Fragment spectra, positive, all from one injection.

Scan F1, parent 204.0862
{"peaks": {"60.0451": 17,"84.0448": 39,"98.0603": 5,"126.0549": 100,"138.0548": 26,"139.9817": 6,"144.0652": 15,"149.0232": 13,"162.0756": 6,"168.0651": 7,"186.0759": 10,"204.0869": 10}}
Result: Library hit: N-acetylglucosamine; C8H15NO6; [M+H-H2O]+; CC(=O)NC1C(O)OC(CO)C(O)C1O. The isomer N-Acetyl-D-Mannosamine (CC(=O)NC(C=O)C(O)C(O)C(O)CO) fits about as well. Belongs to Organic oxygen compounds / Organooxygen compounds. Observed at 9.0 min.
Peaks:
- 60.0451: C2H6NO+
- 84.0448: C4H6NO+
- 98.0603: C5H8NO+
- 126.0549: C6H8NO2+ (C2H6O3 lost)
- 138.0548: C7H8NO2+ (CH6O3 lost)
- 144.0652: C6H10NO3+ (C2H4O2 lost)
- 162.0756: C6H12NO4+ (C2H2O lost)
- 168.0651: C8H10NO3+ (2 H2O lost)
- 186.0759: C8H12NO4+ (H2O lost)
- 204.0869: precursor

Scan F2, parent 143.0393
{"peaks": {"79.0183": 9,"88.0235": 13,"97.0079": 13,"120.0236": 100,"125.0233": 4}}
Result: Unknown. Observed at 9.0 min.

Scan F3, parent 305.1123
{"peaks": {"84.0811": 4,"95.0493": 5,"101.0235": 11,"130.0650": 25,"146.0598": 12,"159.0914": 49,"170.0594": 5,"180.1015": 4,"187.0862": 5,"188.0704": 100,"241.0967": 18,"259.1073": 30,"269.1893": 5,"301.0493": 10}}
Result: Neutral formula C15H16N2O5 ([M+H]+); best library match 2-(3-carboxypropanoylamino)-3-indol-3-ylpropanoic acid, SMILES O=C(O)CCC(=O)NC(Cc1c[nH]c2ccccc12)C(=O)O. Compound class: Organic acids and derivatives / Carboxylic acids and derivatives. Observed at 9.1 min.
Peaks:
- 101.0235: C4H5O3+ (*C(=O)CCC(=O)O)
- 130.0650: C9H8N+ indolylmethyl (quinolinium)
- 146.0598: C9H8NO+
- 159.0914: C10H11N2+ tryptophan immonium
- 170.0594: C11H8NO+
- 187.0862: C11H11N2O+
- 188.0704: C11H10NO2+ (*C(Cc1c[nH]c2ccccc12)C(=O)O)
- 241.0967: C14H13N2O2+ (CH2O2 + H2O lost)
- 259.1073: C14H15N2O3+ (CH2O2 lost)

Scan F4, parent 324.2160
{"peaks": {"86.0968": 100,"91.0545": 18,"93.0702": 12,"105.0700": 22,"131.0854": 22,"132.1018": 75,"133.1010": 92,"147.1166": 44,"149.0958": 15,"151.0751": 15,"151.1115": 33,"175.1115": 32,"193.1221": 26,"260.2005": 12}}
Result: JA-L-Ile, CCC=CCC1C(=O)CCC1CC(=O)NC(C(=O)O)C(C)CC or a close isomer (C18H29NO4, [M+H]+). Class: Carboxylic acids and derivatives. Estimated probability 0.91. Observed at 9.0 min.
Peaks:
- 86.0968: C5H12N+
- 91.0545: C7H7+
- 93.0702: C7H9+
- 105.0700: C8H9+
- 131.0854: C10H11+
- 132.1018: C6H14NO2+
- 133.1010: C10H13+
- 147.1166: C11H15+
- 149.0958: C10H13O+
- 151.0751: C9H11O2+
- 151.1115: C10H15O+
- 175.1115: C12H15O+
- 193.1221: C12H17O2+
- 260.2005: C17H26NO+ (CH2O2 + H2O lost)
Ranked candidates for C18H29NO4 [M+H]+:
- JA-L-Ile, CCC=CCC1C(=O)CCC1CC(=O)NC(C(=O)O)C(C)CC: 46%
- CCC=CCC1C(=O)CCC1CC(=O)NC(CC(C)C)C(=O)O: 3%
- something else: 51%

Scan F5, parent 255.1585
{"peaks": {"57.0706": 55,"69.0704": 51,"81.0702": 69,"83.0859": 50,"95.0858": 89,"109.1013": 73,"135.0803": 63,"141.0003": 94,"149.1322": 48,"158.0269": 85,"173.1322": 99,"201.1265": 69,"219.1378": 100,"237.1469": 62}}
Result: Ion formula C14H23O4+; adduct and structure open. Estimated probability 1.00. Observed at 9.0 min.
Peaks:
- 57.0706: C4H9+
- 69.0704: C5H9+
- 81.0702: C6H9+
- 83.0859: C6H11+
- 95.0858: C7H11+
- 109.1013: C8H13+
- 135.0803: C9H11O+
- 149.1322: C11H17+
- 173.1322: C13H17+ (CH6O4 lost)
- 201.1265: C14H17O+ (3 H2O lost)
- 219.1378: C14H19O2+ (2 H2O lost)

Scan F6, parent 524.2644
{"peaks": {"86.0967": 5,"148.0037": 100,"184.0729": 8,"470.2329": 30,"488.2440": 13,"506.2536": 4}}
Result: C25H43NNaO7S+; most likely C25H43NO7S as [M+Na]+. No structure assigned. Class: Steroids and steroid derivatives. Estimated probability 0.91. Observed at 9.0 min.
Peaks:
- 86.0967: C5H12N+
- 184.0729: C10H11NNaO+
- 506.2536: C25H41NNaO6S+ (H2O lost)
Ranked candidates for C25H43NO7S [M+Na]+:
- CC(CC(=O)NCCS(=O)(=O)O)C1CCC2C3C(O)C(O)C4CC(O)CCC4(C)C3CCC12C (in silico): 10%
- CC12CCC(O)CC1CC(O)C1C2CC(O)C2(C)C(CCCC(=O)NCCS(=O)(=O)O)CCC12: 3%
- something else: 87%

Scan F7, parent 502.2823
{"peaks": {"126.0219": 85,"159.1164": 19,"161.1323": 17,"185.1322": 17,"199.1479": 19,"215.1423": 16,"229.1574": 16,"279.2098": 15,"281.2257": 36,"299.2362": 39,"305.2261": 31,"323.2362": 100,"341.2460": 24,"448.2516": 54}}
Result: C25H44NO7S+; most likely C25H43NO7S as [M+H]+. No structure assigned. Class: Steroids and steroid derivatives. Estimated probability 0.94. Observed at 9.0 min.
Peaks:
- 126.0219: C2H8NO3S+
- 159.1164: C12H15+
- 161.1323: C12H17+
- 185.1322: C14H17+
- 199.1479: C15H19+
- 215.1423: C15H19O+
- 299.2362: C21H31O+
- 305.2261: C23H29+
- 323.2362: C23H31O+
- 448.2516: C25H38NO4S+ (3 H2O lost)
Ranked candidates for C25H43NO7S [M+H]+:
- CC(CC(=O)NCCS(=O)(=O)O)C1CCC2C3C(O)C(O)C4CC(O)CCC4(C)C3CCC12C (in silico): 13%
- CC(CC(=O)NCCS(=O)(=O)O)C1CCC2C3C(O)CC4CC(O)CCC4(C)C3CC(O)C12C: 6%
- CC12CCC(O)CC1CC(O)C1C2CCC2(C)C(C(CO)CC(=O)NCCS(=O)(=O)O)CCC12 (in silico): 3%
- something else: 78%

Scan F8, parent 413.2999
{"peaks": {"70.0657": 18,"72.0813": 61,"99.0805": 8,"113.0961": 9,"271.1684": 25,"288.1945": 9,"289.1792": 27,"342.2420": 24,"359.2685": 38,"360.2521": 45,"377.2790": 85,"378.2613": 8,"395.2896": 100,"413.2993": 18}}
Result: C22H41N2O5+; most likely C22H40N2O5 as [M+H]+. No structure assigned. Estimated probability 0.91. Observed at 9.0 min.
Peaks:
- 70.0657: C4H8N+
- 72.0813: C4H10N+
- 99.0805: C6H11O+
- 113.0961: C7H13O+
- 342.2420: C22H32NO2+ (H9NO3 lost)
- 359.2685: C22H35N2O2+ (3 H2O lost)
- 360.2521: C22H34NO3+ (2 H2O + NH3 lost)
- 377.2790: C22H37N2O3+ (2 H2O lost)
- 395.2896: C22H39N2O4+ (H2O lost)
- 413.2993: precursor

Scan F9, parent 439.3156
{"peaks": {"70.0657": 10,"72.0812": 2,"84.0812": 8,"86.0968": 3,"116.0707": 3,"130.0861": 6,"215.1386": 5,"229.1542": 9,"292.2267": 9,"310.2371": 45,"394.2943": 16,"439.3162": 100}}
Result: The ion is best explained as C24H43N2O5+. Observed at 9.1 min.
Peaks:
- 70.0657: C4H8N+
- 72.0812: C4H10N+
- 84.0812: C5H10N+
- 86.0968: C5H12N+
- 116.0707: C5H10NO2+
- 130.0861: C6H12NO2+
- 215.1386: C10H19N2O3+
- 229.1542: C11H21N2O3+
- 292.2267: C18H30NO2+
- 310.2371: C18H32NO3+
- 394.2943: C23H40NO4+ (CH3NO lost)
- 439.3162: precursor

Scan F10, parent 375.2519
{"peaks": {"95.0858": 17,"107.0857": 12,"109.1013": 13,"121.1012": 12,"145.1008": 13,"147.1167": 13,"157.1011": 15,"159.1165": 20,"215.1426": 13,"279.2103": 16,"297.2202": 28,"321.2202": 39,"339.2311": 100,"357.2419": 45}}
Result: Ion formula C23H35O4+; adduct and structure open. Class: Steroids and steroid derivatives. Estimated probability 0.99. Observed at 9.1 min.
Peaks:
- 95.0858: C7H11+
- 107.0857: C8H11+
- 109.1013: C8H13+
- 121.1012: C9H13+
- 145.1008: C11H13+
- 147.1167: C11H15+
- 157.1011: C12H13+
- 159.1165: C12H15+
- 215.1426: C15H19O+
- 279.2103: C21H27+ (C2H8O4 lost)
- 297.2202: C21H29O+ (C2H6O3 lost)
- 321.2202: C23H29O+ (3 H2O lost)
- 339.2311: C23H31O2+ (2 H2O lost)
- 357.2419: C23H33O3+ (H2O lost)

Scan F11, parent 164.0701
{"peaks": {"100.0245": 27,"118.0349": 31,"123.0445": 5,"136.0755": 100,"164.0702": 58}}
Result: Ion formula C9H10NO2+; adduct and structure open. This ion alone may not settle the call. Estimated probability 0.97. Observed at 9.0 min.
Peaks:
- 123.0445: C7H7O2+ (C2H3N lost)
- 136.0755: C8H10NO+ (CO lost)
- 164.0702: precursor

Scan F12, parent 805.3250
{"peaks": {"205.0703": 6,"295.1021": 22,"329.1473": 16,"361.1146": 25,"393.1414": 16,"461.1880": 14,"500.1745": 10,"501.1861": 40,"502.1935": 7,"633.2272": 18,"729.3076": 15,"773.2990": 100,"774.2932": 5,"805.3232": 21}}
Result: No annotation. Observed at 9.1 min.

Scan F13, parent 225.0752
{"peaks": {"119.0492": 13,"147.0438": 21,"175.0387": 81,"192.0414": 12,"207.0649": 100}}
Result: C11H12O5, seen as [M+H]+. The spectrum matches Sinapic acid, COc1cc(C=CC(=O)O)cc(OC)c1O (MSI level 2). (Phenylpropanoids and polyketides / Cinnamic acids and derivatives). Observed at 9.0 min.
Peaks:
- 119.0492: C8H7O+
- 147.0438: C9H7O2+ coumaroyl acylium
- 175.0387: C10H7O3+ (CH6O2 lost)
- 192.0414: C10H8O4+•
- 207.0649: C11H11O4+ (H2O lost)

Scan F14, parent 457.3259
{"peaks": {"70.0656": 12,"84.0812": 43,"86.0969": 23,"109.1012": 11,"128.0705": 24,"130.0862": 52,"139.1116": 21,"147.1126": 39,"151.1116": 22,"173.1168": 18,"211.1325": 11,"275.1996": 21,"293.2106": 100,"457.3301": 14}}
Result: Best formula C24H44N2O6 as [M+H]+; not identified further. Observed at 9.1 min.
Peaks:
- 70.0656: C4H8N+
- 84.0812: C5H10N+
- 86.0969: C5H12N+
- 109.1012: C8H13+
- 128.0705: C6H10NO2+
- 130.0862: C6H12NO2+
- 139.1116: C9H15O+
- 147.1126: C6H15N2O2+
- 151.1116: C10H15O+
- 173.1168: C9H17O3+
- 211.1325: C12H19O3+
- 293.2106: C18H29O3+
- 457.3301: precursor

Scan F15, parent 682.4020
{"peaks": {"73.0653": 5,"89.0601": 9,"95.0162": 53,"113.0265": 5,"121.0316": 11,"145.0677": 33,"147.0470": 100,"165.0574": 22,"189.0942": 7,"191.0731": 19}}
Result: Unknown. Observed at 9.1 min.

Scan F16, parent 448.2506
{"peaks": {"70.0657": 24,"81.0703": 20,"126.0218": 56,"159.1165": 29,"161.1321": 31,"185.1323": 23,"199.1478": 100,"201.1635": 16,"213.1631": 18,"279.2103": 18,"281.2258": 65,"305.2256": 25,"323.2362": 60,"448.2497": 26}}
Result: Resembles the [M+H-2H2O]+ spectrum of a known compound (CC(CC(=O)NCCS(=O)(=O)O)C1CCC2C3C(O)CC4CC(O)CCC4(C)C3CCC12C, m/z 450.2673); the precursor differs by -H2. (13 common, 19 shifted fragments) Ion formula C25H38NO4S+. The formula is firmer than the structure. Observed at 9.0 min.
Peaks:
- 126.0218: C2H8NO3S+
- 159.1165: C12H15+
- 161.1321: C12H17+
- 185.1323: C14H17+
- 199.1478: C15H19+
- 201.1635: C15H21+
- 213.1631: C16H21+
- 279.2103: C21H27+
- 281.2258: C21H29+
- 305.2256: C23H29+
- 323.2362: C23H31O+
- 448.2497: precursor

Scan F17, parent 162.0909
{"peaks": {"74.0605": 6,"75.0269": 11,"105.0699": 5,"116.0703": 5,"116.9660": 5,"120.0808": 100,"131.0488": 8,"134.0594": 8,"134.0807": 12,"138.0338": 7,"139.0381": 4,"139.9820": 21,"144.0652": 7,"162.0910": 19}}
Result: Ion formula C10H12NO+; adduct and structure open. May be an in-source fragment. Estimated probability 1.00. Observed at 9.0 min.
Peaks:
- 74.0605: C3H8NO+ (C7H4 lost)
- 105.0699: C8H9+ (C2H3NO lost)
- 120.0808: C8H10N+ (C2H2O lost)
- 131.0488: C9H7O+ (CH5N lost)
- 134.0594: C8H8NO+ (C2H4 lost)
- 162.0910: precursor

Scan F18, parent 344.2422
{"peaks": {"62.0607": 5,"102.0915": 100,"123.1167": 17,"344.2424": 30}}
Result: C18H34NO5+; most likely C18H33NO5 as [M+H]+. No structure assigned. Class: Fatty Acyls. Estimated probability 0.98. Observed at 9.0 min.
Peaks:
- 62.0607: C2H8NO+
- 102.0915: C5H12NO+
- 123.1167: C9H15+
- 344.2424: precursor
Ranked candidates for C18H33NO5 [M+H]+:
- CCCOC(=O)CCC(=O)OC1CC(C)(C)N(CCO)C(C)(C)C1 (in silico): 7%
- CC(C)OC(=O)CCC(=O)OC1CC(C)(C)N(CCO)C(C)(C)C1 (in silico): 4%
- something else: 89%

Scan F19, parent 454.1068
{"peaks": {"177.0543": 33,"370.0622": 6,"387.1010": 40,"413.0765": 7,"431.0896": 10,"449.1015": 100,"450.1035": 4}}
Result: Unassigned. Observed at 9.1 min.

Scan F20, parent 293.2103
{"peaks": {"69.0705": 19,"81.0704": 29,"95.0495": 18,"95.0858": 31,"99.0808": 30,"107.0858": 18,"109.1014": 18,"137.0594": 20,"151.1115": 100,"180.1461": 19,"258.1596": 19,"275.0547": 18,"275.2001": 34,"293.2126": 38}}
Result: Ion formula C18H29O3+; adduct and structure open. Estimated probability 1.00. Possibly an in-source product of F14. Observed at 9.1 min.
Peaks:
- 69.0705: C5H9+
- 81.0704: C6H9+
- 95.0495: C6H7O+
- 95.0858: C7H11+
- 99.0808: C6H11O+
- 107.0858: C8H11+
- 109.1014: C8H13+
- 137.0594: C8H9O2+
- 151.1115: C10H15O+
- 275.2001: C18H27O2+ (H2O lost)
- 293.2126: precursor

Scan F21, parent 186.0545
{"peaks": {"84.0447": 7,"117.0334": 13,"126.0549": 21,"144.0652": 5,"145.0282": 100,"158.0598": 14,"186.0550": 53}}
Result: Ion formula C11H8NO2+; adduct and structure open. Estimated probability 1.00. Observed at 9.1 min.
Peaks:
- 117.0334: C8H5O+ (C3H3NO lost)
- 145.0282: C9H5O2+ (C2H3N lost)
- 158.0598: C10H8NO+ (CO lost)
- 186.0550: precursor

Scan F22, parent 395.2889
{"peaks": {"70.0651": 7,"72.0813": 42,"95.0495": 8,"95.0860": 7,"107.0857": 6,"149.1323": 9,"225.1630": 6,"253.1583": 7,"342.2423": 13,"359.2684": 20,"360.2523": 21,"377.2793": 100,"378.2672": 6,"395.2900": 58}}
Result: Ion formula C22H39N2O4+; adduct and structure open. Estimated probability 1.00. Observed at 9.0 min.
Peaks:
- 70.0651: C4H8N+
- 72.0813: C4H10N+
- 95.0495: C6H7O+
- 95.0860: C7H11+
- 107.0857: C8H11+
- 149.1323: C11H17+
- 342.2423: C22H32NO2+ (2 H2O + NH3 lost)
- 359.2684: C22H35N2O2+ (2 H2O lost)
- 360.2523: C22H34NO3+ (H2O + NH3 lost)
- 377.2793: C22H37N2O3+ (H2O lost)
- 395.2900: precursor

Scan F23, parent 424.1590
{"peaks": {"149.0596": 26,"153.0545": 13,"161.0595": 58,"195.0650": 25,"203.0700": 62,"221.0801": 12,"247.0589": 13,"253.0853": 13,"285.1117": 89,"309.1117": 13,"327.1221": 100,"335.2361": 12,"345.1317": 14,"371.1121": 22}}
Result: C20H26NO9+; most likely C20H22O9 as [M+NH4]+. No structure assigned. Estimated probability 0.99. Observed at 9.0 min.
Peaks:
- 149.0596: C9H9O2+
- 153.0545: C8H9O3+
- 161.0595: C10H9O2+
- 195.0650: C10H11O4+
- 203.0700: C12H11O3+
- 221.0801: C12H13O4+
- 285.1117: C17H17O4+
- 309.1117: C19H17O4+
- 327.1221: C19H19O5+ (CH7NO4 lost)
- 371.1121: C20H19O7+ (2 H2O + NH3 lost)

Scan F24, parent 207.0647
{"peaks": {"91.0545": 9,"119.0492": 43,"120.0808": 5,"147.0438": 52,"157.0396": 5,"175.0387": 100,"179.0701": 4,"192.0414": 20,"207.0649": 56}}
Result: Ion formula C11H11O4+; adduct and structure open. Class: Cinnamic acids and derivatives. Estimated probability 1.00. Observed at 9.0 min.
Peaks:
- 91.0545: C7H7+
- 119.0492: C8H7O+ (C3H4O3 lost)
- 147.0438: C9H7O2+ (C2H4O2 lost)
- 175.0387: C10H7O3+ (CH4O lost)
- 179.0701: C10H11O3+ (CO lost)
- 192.0414: C10H8O4+•
- 207.0649: precursor

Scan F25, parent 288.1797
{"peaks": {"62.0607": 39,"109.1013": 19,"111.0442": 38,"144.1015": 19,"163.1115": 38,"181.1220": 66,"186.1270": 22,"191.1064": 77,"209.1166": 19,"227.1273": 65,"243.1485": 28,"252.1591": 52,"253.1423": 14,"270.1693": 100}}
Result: C14H26NO5+; most likely C14H25NO5 as [M+H]+. No structure assigned. Estimated probability 0.95. Observed at 9.0 min.
Peaks:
- 62.0607: C2H8NO+
- 109.1013: C8H13+
- 111.0442: C6H7O2+
- 144.1015: C7H14NO2+
- 163.1115: C11H15O+
- 181.1220: C11H17O2+
- 186.1270: C13H16N+
- 191.1064: C12H15O2+ (C2H11NO3 lost)
- 209.1166: C12H17O3+ (C2H9NO2 lost)
- 227.1273: C12H19O4+ (C2H7NO lost)
- 252.1591: C14H22NO3+ (2 H2O lost)
- 253.1423: C14H21O4+ (H2O + NH3 lost)
- 270.1693: C14H24NO4+ (H2O lost)
Ranked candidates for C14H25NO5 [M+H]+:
- O=C(O)CCCCCCCC(=O)CCC(=O)NCCO: 31%
- something else: 69%

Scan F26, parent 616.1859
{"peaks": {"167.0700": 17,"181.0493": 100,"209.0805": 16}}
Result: C26H34NO16+; most likely C26H30O16 as [M+NH4]+. No structure assigned. Estimated probability 0.96. Observed at 9.0 min.
Peaks:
- 167.0700: C9H11O3+
- 181.0493: C9H9O4+
- 209.0805: C11H13O4+

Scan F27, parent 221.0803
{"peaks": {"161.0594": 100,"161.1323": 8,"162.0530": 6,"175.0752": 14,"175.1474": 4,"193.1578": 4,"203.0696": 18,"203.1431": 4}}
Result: Ion formula C12H13O4+; adduct and structure open. Estimated probability 1.00. Observed at 9.0 min.
Peaks:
- 161.0594: C10H9O2+ (C2H4O2 lost)
- 175.0752: C11H11O2+ (CH2O2 lost)
- 203.0696: C12H11O3+ (H2O lost)

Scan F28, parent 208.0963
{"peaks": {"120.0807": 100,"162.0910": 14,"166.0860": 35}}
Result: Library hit: N-acetylphenylalanine; C11H13NO3; [M+H]+; CC(=O)NC(Cc1ccccc1)C(=O)O. Class: Carboxylic acids and derivatives. Observed at 9.0 min.
Peaks:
- 120.0807: C8H10N+ phenylalanine immonium
- 162.0910: C10H12NO+ (CH2O2 lost)
- 166.0860: C9H12NO2+ (C2H2O lost)

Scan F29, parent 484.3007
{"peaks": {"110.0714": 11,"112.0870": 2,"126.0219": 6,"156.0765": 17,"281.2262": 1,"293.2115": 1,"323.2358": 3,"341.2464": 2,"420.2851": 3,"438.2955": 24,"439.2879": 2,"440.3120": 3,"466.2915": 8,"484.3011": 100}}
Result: Ion C24H42N3O7+; neutral C24H41N3O7, RDBE 6; structure open. Observed at 9.1 min.
Peaks:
- 110.0714: C5H8N3+
- 112.0870: C5H10N3+
- 156.0765: C6H10N3O2+
- 281.2262: C21H29+
- 293.2115: C18H29O3+
- 323.2358: C23H31O+
- 341.2464: C23H33O2+
- 420.2851: C23H38N3O4+ (CH2O2 + H2O lost)
- 438.2955: C23H40N3O5+ (CH2O2 lost)
- 440.3120: C23H42N3O5+ (CO2 lost)
- 466.2915: C24H40N3O6+ (H2O lost)
- 484.3011: precursor

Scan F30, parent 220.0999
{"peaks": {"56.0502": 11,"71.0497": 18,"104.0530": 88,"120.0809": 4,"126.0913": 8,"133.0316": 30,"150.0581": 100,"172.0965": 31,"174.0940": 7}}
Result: [M+H]+, C9H17NO3S, CCCC(=O)NC(CCSC)C(=O)O, Met-C4:0 [level 2]. Observed at 9.1 min.
Peaks:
- 56.0502: C3H6N+
- 71.0497: C4H7O+ (*C(=O)CCC)
- 104.0530: C4H10NS+
- 126.0913: C7H12NO+ (C2H6O2S lost)
- 133.0316: C5H9O2S+ (*C(CCSC)C(=O)O)
- 150.0581: C5H12NO2S+ (*NC(CCSC)C(=O)O)
- 172.0965: C8H14NO3+ (CH4S lost)
- 174.0940: C8H16NOS+ (CH2O2 lost)

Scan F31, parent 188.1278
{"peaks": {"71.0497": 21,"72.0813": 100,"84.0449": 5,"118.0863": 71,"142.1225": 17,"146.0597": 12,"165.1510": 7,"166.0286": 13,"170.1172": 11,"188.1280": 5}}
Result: C9H18NO3+; most likely C9H17NO3 as [M+H]+. No structure assigned. Class: Carboxylic acids and derivatives. Estimated probability 0.95. Observed at 9.2 min.
Peaks:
- 71.0497: C4H7O+
- 72.0813: C4H10N+
- 84.0449: C4H6NO+
- 118.0863: C5H12NO2+ (C4H6O lost)
- 142.1225: C8H16NO+ (CH2O2 lost)
- 170.1172: C9H16NO2+ (H2O lost)
- 188.1280: precursor
Ranked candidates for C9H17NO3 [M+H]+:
- 2-(butanoylamino)pentanoic acid, CCCC(=O)NC(CCC)C(=O)O: 6%
- 3-methyl-2-(2-methylpropanoylamino)butanoic acid, CC(C)C(=O)NC(C(=O)O)C(C)C: 6%
- Val-C4:0, CCCC(=O)NC(C(=O)O)C(C)C (in silico): 4%
- something else: 84%

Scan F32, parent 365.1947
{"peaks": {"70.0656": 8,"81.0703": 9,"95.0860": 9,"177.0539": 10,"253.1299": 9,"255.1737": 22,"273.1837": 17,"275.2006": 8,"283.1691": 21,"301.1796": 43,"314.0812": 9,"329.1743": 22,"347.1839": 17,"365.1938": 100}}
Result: Level 4: C20H28O6 | [M+H]+. Observed at 9.1 min.
Peaks:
- 81.0703: C6H9+
- 95.0860: C7H11+
- 177.0539: C10H9O3+
- 255.1737: C18H23O+
- 275.2006: C18H27O2+ (C2H2O4 lost)
- 283.1691: C19H23O2+ (CH6O4 lost)
- 301.1796: C19H25O3+ (CH2O2 + H2O lost)
- 329.1743: C20H25O4+ (2 H2O lost)
- 365.1938: precursor

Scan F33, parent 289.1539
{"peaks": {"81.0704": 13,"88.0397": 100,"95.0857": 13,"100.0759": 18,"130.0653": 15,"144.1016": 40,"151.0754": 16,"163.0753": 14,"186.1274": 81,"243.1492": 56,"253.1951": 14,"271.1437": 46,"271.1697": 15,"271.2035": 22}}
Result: C16H21N2O3+; most likely C16H20N2O3 as [M+H]+. No structure assigned. Class: Carboxylic acids and derivatives. Estimated probability 0.94. Observed at 9.2 min.
Peaks:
- 81.0704: C6H9+
- 88.0397: C3H6NO2+
- 95.0857: C7H11+
- 100.0759: C5H10NO+
- 130.0653: C9H8N+
- 144.1016: C7H14NO2+
- 151.0754: C9H11O2+
- 163.0753: C10H11O2+
- 186.1274: C13H16N+
- 243.1492: C15H19N2O+ (CH2O2 lost)
- 271.1437: C16H19N2O2+ (H2O lost)

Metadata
Species: Mus musculus
Treatment: high-fat diet
Project: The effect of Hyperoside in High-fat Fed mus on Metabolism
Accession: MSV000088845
